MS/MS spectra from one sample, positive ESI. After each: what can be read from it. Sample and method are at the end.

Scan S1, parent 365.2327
over 33%:
253.1951 [C19H25+ (loss of C2H8O5)] 365.2321 [C21H33O5+ (precursor)] 271.2051 [C19H27O+ (loss of C2H6O4)] 173.1324 [C13H17+ (loss of C8H16O5)] 121.1013
8 to 33%:
147.1164 [C11H15+] 157.1020 [C12H13+] 171.1173 [C13H15+ (loss of C8H18O5)] 289.2154 [C19H29O2+ (loss of C2H4O3)] 136.0616
Annotation: Likely formula C21H32O5 ([M+H]+, ion C21H33O5+). Retention 65 s.

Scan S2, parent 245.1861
over 33%:
86.0966 [C5H12N+ (loss of C7H13NO3)]
8 to 33%:
129.1022 [C6H13N2O+ (loss of C6H12O2)] 245.1860 [C12H25N2O3+ (precursor)] 84.0809 [C5H10N+ (loss of C7H15NO3)]
up to 8%:
130.0861 121.0649 212.0919 122.0680 87.0997 147.1125
Annotation: Formula C12H24N2O3, ion [M+H]+. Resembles Leucylleucine (CC(C)CC(N)C(=O)NC(CC(C)C)C(=O)O) but not peak for peak; possibly an isomer. Ambiguous: H-Leu-Ile-OH (CCC(C)C(NC(=O)C(N)CC(C)C)C(=O)O) fits too. (Organic acids and derivatives > Carboxylic acids and derivatives). Retention 93 s.

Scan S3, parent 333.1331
over 33%:
123.0441 [C7H7O2+] 297.1115 [C18H17O4+ (loss of 2 H2O)]
8 to 33%:
149.0599 [C9H9O2+ (loss of C9H12O4)] 137.0597 [C8H9O2+ (loss of C10H12O4)] 161.0597 [C10H9O2+ (loss of C8H12O4)] 187.0750 [C12H11O2+ (loss of C6H10O4)] 298.1147 279.1010 [C18H15O3+ (loss of 3 H2O)] 175.0748 [C11H11O2+ (loss of C7H10O4)] 124.0476
Annotation: Likely formula C18H20O6 ([M+H]+, ion C18H21O6+). Retention 52 s.

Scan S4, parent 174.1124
over 33%:
127.0993 174.1126 [C8H16NO3+ (precursor)] 98.0602 [C5H8NO+ (loss of C3H8O2)] 156.1022 [C8H14NO2+ (loss of H2O)] 126.0914 [C7H12NO+ (loss of CH4O2)]
8 to 33%:
128.0707 [C6H10NO2+ (loss of C2H6O)] 99.0682 150.0143 142.0865 [C7H12NO2+ (loss of CH4O)] 122.0193
Annotation: Likely formula C8H15NO3 ([M+H]+, ion C8H16NO3+). Retention 129 s.

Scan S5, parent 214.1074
over 33%:
164.0706 [C9H10NO2+ (loss of CH6O2)] 182.0811 [C9H12NO3+ (loss of CH4O)] 214.1073 [C10H16NO4+ (precursor)] 136.0756 [C8H10NO+ (loss of C2H6O3)] 196.0965 [C10H14NO3+ (loss of H2O)] 155.0704 [C8H11O3+ (loss of C2H5NO)]
8 to 33%:
153.0908 [C9H13O2+ (loss of CH3NO2)] 151.0757 [C9H11O2+ (loss of CH5NO2)] 125.0961 [C8H13O+ (loss of C2H3NO3)] 122.0601 [C7H8NO+ (loss of C3H8O3)]
Annotation: Composition C10H16NO4+; not identified further. Retention 90 s.

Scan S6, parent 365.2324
over 33%:
253.1949 [C19H25+ (loss of C2H8O5)] 365.2330 [C21H33O5+ (precursor)] 271.2061 [C19H27O+ (loss of C2H6O4)] 173.1326 [C13H17+ (loss of C8H16O5)]
8 to 33%:
121.1013 147.1169 [C11H15+] 145.1012 [C11H13+] 254.1976 159.1167 [C12H15+] 289.2159 [C19H29O2+ (loss of C2H4O3)]
Annotation: Likely formula C21H32O5 ([M+H]+, ion C21H33O5+). Retention 76 s.

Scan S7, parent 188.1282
over 33%:
138.0914 [C8H12NO+ (loss of CH6O2)] 170.1176 [C9H16NO2+ (loss of H2O)] 110.0965 [C7H12N+ (loss of C2H6O3)] 156.1021 [C8H14NO2+ (loss of CH4O)]
8 to 33%:
110.0601 [C6H8NO+ (loss of C3H10O2)] 140.1070 [C8H14NO+ (loss of CH4O2)] 139.0948
up to 8%:
171.1212 95.0855 [C7H11+ (loss of C2H7NO3)] 96.0444 [C5H6NO+ (loss of C4H12O2)]
Annotation: Likely formula C9H17NO3 ([M+H]+, ion C9H18NO3+). Retention 132 s.

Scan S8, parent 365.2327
over 33%:
311.2000 [C21H27O2+ (loss of 3 H2O)] 365.2329 [C21H33O5+ (precursor)] 329.2110 [C21H29O3+ (loss of 2 H2O)]
8 to 33%:
312.2033 251.1793 347.2222 81.0701 95.0856 [C7H11+] 159.1170 [C12H15+] 293.1897 [C21H25O+ (loss of H8O4)]
Annotation: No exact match. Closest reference: 3alpha,6beta,7beta,12alpha-Tetrahydroxy-5beta-cholan-24-oic Acid, CC(CCC(=O)O)C1CCC2C3C(O)C(O)C4CC(O)CCC4(C)C3CC(O)C12C ([M+H-H2O]+ 407.2792), shifted by -42.0470 (-C3H6). That gives C21H33O5+. Treat the relationship as a lead only. Retention 126 s.

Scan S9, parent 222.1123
over 33%:
222.1123 [C12H16NO3+ (precursor)] 120.0808 [C8H10N+ (loss of C4H6O3)] 137.1073 166.0864 [C9H12NO2+ (loss of C3H4O)] 87.0442 [C4H7O2+ (loss of C8H9NO)] 149.0235 [C8H5O3+ (loss of C4H11N)] 178.1227 [C11H16NO+ (loss of CO2)] 58.0656 [C3H8N+ (loss of C9H8O3)] 119.0492 [C8H7O+ (loss of C4H9NO2)]
8 to 33%:
163.0391 [C9H7O3+ (loss of C3H9N)]
Annotation: Likely formula C12H15NO3 ([M+H]+, ion C12H16NO3+). Retention 57 s.

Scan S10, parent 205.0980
over 33%:
188.0706 [C11H10NO2+ (loss of NH3)] 146.0600 [C9H8NO+ (loss of C2H5NO)] 178.0499
8 to 33%:
189.0738 163.9402 144.0809 [C10H10N+ (loss of CH3NO2)] 149.0237
up to 8%:
159.0919 [C10H11N2+ (loss of CH2O2)] 147.0633 128.9507
Annotation: Composition C11H13N2O2+; not identified further. Class: Indoles and derivatives. May be an in-source fragment. Retention 64 s.

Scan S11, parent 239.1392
over 33%:
239.1391 [C12H19N2O3+ (precursor)] 123.0917 [C7H11N2+ (loss of C5H8O3)]
up to 8%:
221.0943 179.1179 [C10H15N2O+ (loss of C2H4O2)] 149.1073 [C9H13N2+ (loss of C3H6O3)] 167.1183 [C9H15N2O+ (loss of C3H4O2)] 84.0810 [C5H10N+ (loss of C7H9NO3)] 124.0954 72.0810 [C4H10N+ (loss of C8H9NO3)] 89.0597
Annotation: Composition C12H19N2O3+; not identified further. Retention 38 s.

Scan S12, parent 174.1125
over 33%:
156.1021 [C8H14NO2+ (loss of H2O)]
8 to 33%:
150.0143 157.1058 95.0856 [C7H11+ (loss of CH5NO3)]
up to 8%:
69.0703 [C5H9+ (loss of C3H7NO3)] 69.0339 [C4H5O+ (loss of C4H11NO2)] 122.0193 156.1378 174.1128 [C8H16NO3+ (precursor)] 104.0707 [C4H10NO2+ (loss of C4H6O)]
Annotation: Composition C8H16NO3+; not identified further. Retention 102 s.

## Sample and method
Organism or sample type: Rattus norvegicus
Mass spectrometer: Q Exactive
Material: feces
Project: ONR RatStudy
